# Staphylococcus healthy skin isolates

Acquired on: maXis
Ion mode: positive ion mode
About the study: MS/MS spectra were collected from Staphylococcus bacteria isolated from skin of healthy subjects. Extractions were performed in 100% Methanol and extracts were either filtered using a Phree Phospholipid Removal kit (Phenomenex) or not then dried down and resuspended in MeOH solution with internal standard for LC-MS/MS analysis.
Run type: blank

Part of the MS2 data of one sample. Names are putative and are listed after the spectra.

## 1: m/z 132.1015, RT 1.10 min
above 70% of base peak	132.100 [C6H14NO2+ precursor]
30-70%	86.095 [C5H12N+ (loss of CH2O2)]
below 10%	86.081,87.103
## 2: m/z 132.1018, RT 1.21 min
above 70% of base peak	132.101 [C6H14NO2+ precursor]
30-70%	86.097 [C5H12N+ (loss of CH2O2)]
10-30%	87.101,113.056
below 10%	116.071 [C5H10NO2+ (loss of CH4)]
## 3: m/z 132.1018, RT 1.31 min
above 70% of base peak	132.102 [C6H14NO2+ precursor]
30-70%	86.098 [C5H12N+ (loss of CH2O2)]
10-30%	86.072,97.075,105.036
below 10%	101.021,122.022
## 4: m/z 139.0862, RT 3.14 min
above 70% of base peak	139.088 [C7H11N2O+ precursor]
10-30%	121.074 [C7H9N2+ (loss of H2O)]
below 10%	82.066 [C5H8N+ (loss of C2H3NO)],92.057,109.954,122.074
## 5: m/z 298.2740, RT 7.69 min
above 70% of base peak	257.248 [C16H33O2+ (loss of C2H3N)]
10-30%	111.122,167.131,172.190,195.129,239.089,239.240,258.255
below 10%	257.189,261.267
## 6: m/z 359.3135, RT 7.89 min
above 70% of base peak	267.267 [C18H35O+ (loss of C3H8O3)],341.301 [C21H41O3+ (loss of H2O)]
30-70%	342.310
10-30%	97.100 [C7H13+]
below 10%	99.121,109.102 [C8H13+],123.120,249.256 [C18H33+ (loss of C3H10O4)],285.265,359.316 [C21H43O4+ precursor]
## 7: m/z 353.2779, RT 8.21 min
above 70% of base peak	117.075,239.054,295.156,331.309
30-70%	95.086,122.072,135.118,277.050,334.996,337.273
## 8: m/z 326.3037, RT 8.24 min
above 70% of base peak	285.278 [C18H37O2+ (loss of C2H3N)]
30-70%	267.270 [C18H35O+ (loss of C2H5NO)]
10-30%	103.074 [C5H11O2+],282.277 [C18H36NO+ (loss of C2H4O)],303.276
below 10%	137.115,137.139,229.200,268.246,305.047

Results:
1 (132.1015): Likely formula C6H13NO2 ([M+H]+, ion C6H14NO2+). Class: Carboxylic acids and derivatives.
Chance of each structure for C6H13NO2 [M+H]+: Isoleucine, CCC(C)C(N)C(=O)O, p=30%; Leucine, CC(C)CC(N)C(=O)O, p=4%; not listed, p=66%
2 (132.1018): Likely formula C6H13NO2 ([M+H]+, ion C6H14NO2+). Class: Carboxylic acids and derivatives.
Chance of each structure for C6H13NO2 [M+H]+: Leucine, CC(C)CC(N)C(=O)O, p=30%; Isoleucine, CCC(C)C(N)C(=O)O, p=3%; not listed, p=67%
3 (132.1018): Likely formula C6H13NO2 ([M+H]+, ion C6H14NO2+).
Chance of each structure for C6H13NO2 [M+H]+: Leucine, CC(C)CC(N)C(=O)O, p=25%; Isoleucine, CCC(C)C(N)C(=O)O, p=6%; not listed, p=69%
4 (139.0862): Likely formula C7H10N2O ([M+H]+, ion C7H11N2O+).
Chance of each structure for C7H10N2O [M+H]+: 1,6-dimethyl-4H-diazepin-7-one, CC1=CCC=NN(C)C1=O, p=21%; (4,6-dimethylpyrimidin-2-yl)methanol, Cc1cc(C)nc(CO)n1, p=9%; 3-hydroxy-1-methyl-3,4-dihydro-2H-pyridine-5-carbonitrile, CN1C=C(C#N)CC(O)C1, p=7%; not listed, p=63%
5 (298.2740): Composition C18H36NO2+; not identified further.
6 (359.3135): Composition C21H43O4+; not identified further.
7 (353.2779): Unassigned.
8 (326.3037): Composition C20H40NO2+; not identified further.
